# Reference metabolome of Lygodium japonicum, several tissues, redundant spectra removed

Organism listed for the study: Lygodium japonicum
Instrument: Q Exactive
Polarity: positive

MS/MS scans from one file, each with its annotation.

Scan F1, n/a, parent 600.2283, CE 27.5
Major, >30% at m/z 259.097 [C15H15O4+] 97.065 [C6H9O+] 215.070 [C13H11O3+] 163.039 [C9H7O3+].
Moderate, 10-30% at m/z 403.139 [C21H23O8+ (loss of C6H15NO6)] 173.023 533.166 [C26H29O12+ (loss of CH9NO2)] 79.055 [C6H7+] 161.023 [C9H5O3+].
Minor, <10% at m/z 273.112 [C16H17O4+] 241.086 [C15H13O3+] 69.034 [C4H5O+] 85.029 [C4H5O2+] 97.029 [C5H5O2+] 145.029 [C9H5O2+] 260.100 185.060 [C12H9O2+] 81.034 [C5H5O+] 69.071 [C5H9+] 421.149 [C21H25O9+ (loss of C6H13NO5)] 135.044 [C8H7O2+] 127.039 57.034 159.044 67.055 117.034 200.047 197.060 81.071 109.029 169.065 175.076 195.081 55.019 89.039 95.050.
Result: C27H38NO14+; most likely C27H34O14 as [M+NH4]+. No structure assigned.

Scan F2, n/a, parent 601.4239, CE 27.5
Major, >30% at m/z 221.154 [C14H21O2+] 165.091 [C10H13O2+] 119.086 [C9H11+] 93.070 [C7H9+] 105.070 [C8H9+] 145.101 [C11H13+] 133.101 [C10H13+] 95.086 [C7H11+] 147.081 [C10H11O+] 91.055 [C7H7+].
Moderate, 10-30% at m/z 81.071 [C6H9+] 601.424 [C40H57O4+ (precursor)] 121.102 [C9H13+] 131.086 [C10H11+] 157.101 [C12H13+] 67.055 [C5H7+] 107.086 [C8H11+] 203.143 [C14H19O+] 159.117 [C12H15+] 123.081 [C8H11O+] 79.055 [C6H7+] 143.086 [C11H11+] 151.075 [C9H11O2+] 137.096 [C9H13O+] 171.117 [C13H15+] 135.081 [C9H11O+] 109.102 [C8H13+] 117.070 [C9H9+] 109.065 [C7H9O+] 57.071 [C4H9+] 183.117 [C14H15+] 169.102 [C13H13+] 55.055 [C4H7+] 163.112 [C11H15O+] 69.071 [C5H9+] 155.085 [C12H11+].
Result: Ion formula C40H57O4+; adduct and structure open. Likely class: Prenol lipids.

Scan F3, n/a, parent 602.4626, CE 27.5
Major, >30% at m/z 313.274 [C19H37O3+] 67.055 [C5H7+] 229.143 [C12H21O4+] 109.102 [C8H13+] 57.071 [C4H9+] 297.170 [C16H25O5+] 81.071 [C6H9+].
Moderate, 10-30% at m/z 467.373 [C28H51O5+ (loss of C5H13NO3)] 95.086 [C7H11+] 71.086 [C5H11+] 223.133 [C13H19O3+] 79.055 [C6H7+] 55.055 [C4H7+] 83.086 [C6H11+] 69.071 [C5H9+] 57.034 [C3H5O+] 535.400 [C32H55O6+ (loss of CH9NO2)] 91.055 [C7H7+] 173.118 [C9H17O3+] 93.070 [C7H9+] 85.102 [C6H13+] 68.994 291.195 [C18H27O3+].
Minor, <10% at m/z 107.050 [C7H7O+] 81.034 [C5H5O+] 119.086 [C9H11+] 121.065 [C8H9O+] 95.050 [C6H7O+] 117.070 [C9H9+] 109.065 [C7H9O+] 105.070 [C8H9+] 107.086 [C8H11+] 239.239 131.086 [C10H11+] 145.101 [C11H13+] 97.102 [C7H13+].
Result: C33H64NO8+; most likely C33H60O8 as [M+NH4]+. No structure assigned.

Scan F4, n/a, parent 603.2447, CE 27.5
Major, >30% at m/z 466.161 [C24H24N3O7+ (loss of C8H11NO)] 603.245 [C32H35N4O8+ (precursor)] 440.182 [C23H26N3O6+ (loss of C9H9NO2)] 422.171 [C23H24N3O5+ (loss of C9H11NO3)] 448.150 [C24H22N3O6+ (loss of C8H13NO2)] 122.060 [C7H8NO+] 585.234 [C32H33N4O7+ (loss of H2O)].
Moderate, 10-30% at m/z 299.102 [C16H15N2O4+] 468.177 [C24H26N3O7+ (loss of C8H9NO)] 301.118 281.092 [C16H13N2O3+] 136.076 [C8H10NO+] 255.113 [C15H15N2O2+] 275.139 [C15H19N2O3+] 438.165 257.128 420.157 [C23H22N3O5+ (loss of C9H13NO3)] 442.197 [C23H28N3O6+ (loss of C9H7NO2)] 273.123 267.077 [C15H11N2O3+] 94.066 [C6H8N+] 394.177 [C22H24N3O4+] 227.118 [C14H15N2O+] 467.164 213.102 [C13H13N2O+] 269.092 [C15H13N2O3+].
Minor, <10% at m/z 287.102 261.087 [C13H13N2O4+] 67.055 [C5H7+] 241.097 [C14H13N2O2+] 140.070 [C7H10NO2+] 154.087 [C8H12NO2+] 235.107 [C12H15N2O3+] 285.088 [C15H13N2O4+] 412.185 215.082 [C12H11N2O2+].
Result: C32H35N4O8+; most likely C32H34N4O8 as [M+H]+. No structure assigned.

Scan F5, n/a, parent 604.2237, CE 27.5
Major, >30% at m/z 147.044 [C9H7O2+].
Moderate, 10-30% at m/z 107.050 [C7H7O+] 309.097 [C15H17O7+] 199.075 [C13H11O2+] 171.081 [C12H11O+] 119.049 [C8H7O+] 151.039 [C8H7O3+] 157.065 [C11H9O+] 227.070 [C14H11O3+] 97.029 [C5H5O2+].
Minor, <10% at m/z 245.081 [C14H13O4+] 149.060 [C9H9O2+] 85.029 [C4H5O2+] 69.034 [C4H5O+] 181.064 [C13H9O+] 217.086 [C13H13O3+] 165.055 [C9H9O3+] 81.034 [C5H5O+] 91.055 [C7H7+] 407.133 [C20H23O9+ (loss of C6H15NO6)] 69.099 145.065 [C10H9O+] 123.044 [C7H7O2+] 153.070 [C12H9+] 121.029 [C7H5O2+] 55.019 95.050 148.047 131.049 389.125 169.065 215.071 263.092 83.050 127.039 143.085.
Result: C26H38NO15+; most likely C26H34O15 as [M+NH4]+. No structure assigned.

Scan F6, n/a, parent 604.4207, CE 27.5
Major, >30% at m/z 283.154 [C15H23O5+] 91.055 [C7H7+] 81.071 [C6H9+] 93.070 [C7H9+] 67.055 [C5H7+] 79.055 [C6H7+] 105.070 [C8H9+] 119.086 [C9H11+] 95.086 [C7H11+] 133.101 [C10H13+] 107.086 [C8H11+] 55.055 [C4H7+].
Moderate, 10-30% at m/z 163.112 [C11H15O+] 117.070 [C9H9+] 361.274 [C23H37O3+] 145.101 [C11H13+] 83.086 [C6H11+] 203.179 [C15H23+] 69.071 [C5H9+] 131.086 [C10H11+] 121.101 [C9H13+] 313.274 [C19H37O3+] 57.071 [C4H9+] 269.228 [C20H29+] 57.034 [C3H5O+] 81.034 [C5H5O+] 275.201 [C18H27O2+] 135.117 [C10H15+] 109.102 [C8H13+] 83.050 [C5H7O+] 287.237 171.116 [C13H15+] 147.117 [C11H15+] 55.019 [C3H3O+] 95.050 [C6H7O+] 107.050 [C7H7O+].
Result: C35H58NO7+; most likely C35H54O7 as [M+NH4]+. No structure assigned.

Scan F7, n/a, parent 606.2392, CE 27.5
Major, >30% at m/z 147.044 [C9H7O2+].
Moderate, 10-30% at m/z 119.049 [C8H7O+].
Minor, <10% at m/z 91.055 [C7H7+] 148.047 265.107 165.055 247.097 83.050.
Result: C26H40NO15+; most likely C26H36O15 as [M+NH4]+. No structure assigned.

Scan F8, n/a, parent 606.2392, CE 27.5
Major, >30% at m/z 147.044 [C9H7O2+].
Moderate, 10-30% at m/z 119.049 [C8H7O+].
Minor, <10% at m/z 91.055 [C7H7+] 148.047 265.107 165.055 247.097 83.050.
Result: C26H40NO15+; most likely C26H36O15 as [M+NH4]+. No structure assigned.

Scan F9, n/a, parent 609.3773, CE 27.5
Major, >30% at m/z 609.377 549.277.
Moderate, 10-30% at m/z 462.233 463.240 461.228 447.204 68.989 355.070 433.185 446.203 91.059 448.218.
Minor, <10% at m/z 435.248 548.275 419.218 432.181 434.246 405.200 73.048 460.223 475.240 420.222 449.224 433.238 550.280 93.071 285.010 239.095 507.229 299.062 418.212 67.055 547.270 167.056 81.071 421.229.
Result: Not annotated.

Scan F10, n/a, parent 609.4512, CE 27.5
Major, >30% at m/z 609.451 [C39H61O5+ (precursor)] 67.055 [C5H7+] 81.071 [C6H9+].
Moderate, 10-30% at m/z 95.086 [C7H11+] 79.055 [C6H7+] 93.070 [C7H9+] 91.054 [C7H7+] 55.055 [C4H7+] 169.101 [C13H13+] 145.101 [C11H13+] 131.086 [C10H11+] 119.086 [C9H11+] 105.070 [C8H9+] 157.101 [C12H13+] 143.086 [C11H11+] 183.117 [C14H15+] 69.071 [C5H9+] 107.086 [C8H11+] 129.070 [C10H9+] 155.086 [C12H11+] 197.132 [C15H17+] 517.405 [C36H53O2+ (loss of C3H8O3)] 171.117 [C13H15+] 133.101 [C10H13+] 159.117 [C12H15+] 185.133 [C14H17+] 591.441 [C39H59O4+ (loss of H2O)] 117.070 [C9H9+] 121.101 [C9H13+] 109.102 [C8H13+] 195.117 [C15H15+] 181.101 [C14H13+] 211.148 [C16H19+].
Minor, <10% at m/z 209.132 [C16H17+] 199.148 [C15H19+] 83.086 [C6H11+].
Result: Ion formula C39H61O5+; adduct and structure open.

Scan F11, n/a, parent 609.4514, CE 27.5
Major, >30% at m/z 609.451 [C39H61O5+ (precursor)].
Moderate, 10-30% at m/z 81.071 [C6H9+] 67.055 [C5H7+] 95.086 [C7H11+] 79.055 [C6H7+] 93.070 [C7H9+] 91.055 [C7H7+] 143.086 [C11H11+] 105.070 [C8H9+] 131.086 [C10H11+] 55.055 [C4H7+] 169.101 [C13H13+] 183.117 [C14H15+] 119.086 [C9H11+] 591.440 145.101 [C11H13+] 157.101 [C12H13+] 155.086 [C12H11+] 69.071 [C5H9+] 129.070 [C10H9+] 171.117 [C13H15+] 517.404 [C36H53O2+ (loss of C3H8O3)] 107.086 [C8H11+] 197.133 [C15H17+] 133.101 [C10H13+] 159.117 [C12H15+] 117.070 [C9H9+] 195.117 [C15H15+].
Minor, <10% at m/z 181.101 [C14H13+] 185.133 [C14H17+] 109.102 [C8H13+] 211.148 [C16H19+] 209.133 [C16H17+] 121.101 [C9H13+] 167.086 [C13H11+] 83.086 [C6H11+].
Result: Ion formula C39H61O5+; adduct and structure open.

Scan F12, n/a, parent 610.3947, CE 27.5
Major, >30% at m/z 477.284 [C27H41O7+ (loss of C6H15NO2)] 283.154 [C15H23O5+] 81.071 [C6H9+] 93.070 [C7H9+] 79.055 [C6H7+] 67.055 [C5H7+] 91.055 [C7H7+] 105.070 [C8H9+] 55.055 [C4H7+] 163.112 [C11H15O+] 107.086 [C8H11+] 119.086 [C9H11+] 95.086 [C7H11+].
Moderate, 10-30% at m/z 145.101 [C11H13+] 275.200 [C18H27O2+] 135.117 [C10H15+] 69.071 [C5H9+] 83.050 [C5H7O+] 131.086 [C10H11+] 117.070 [C9H9+] 83.086 [C6H11+] 463.269 [C26H39O7+ (loss of C7H17NO2)] 121.101 [C9H13+] 95.050 [C6H7O+] 57.034 [C3H5O+] 69.089 97.065 [C6H9O+] 81.034 [C5H5O+] 133.101 [C10H13+] 349.237 55.019 [C3H3O+] 109.065 [C7H9O+] 107.050 [C7H7O+] 123.081 [C8H11O+] 269.175 [C15H25O4+] 255.160 [C14H23O4+].
Result: C33H56NO9+; most likely C33H52O9 as [M+NH4]+. No structure assigned.
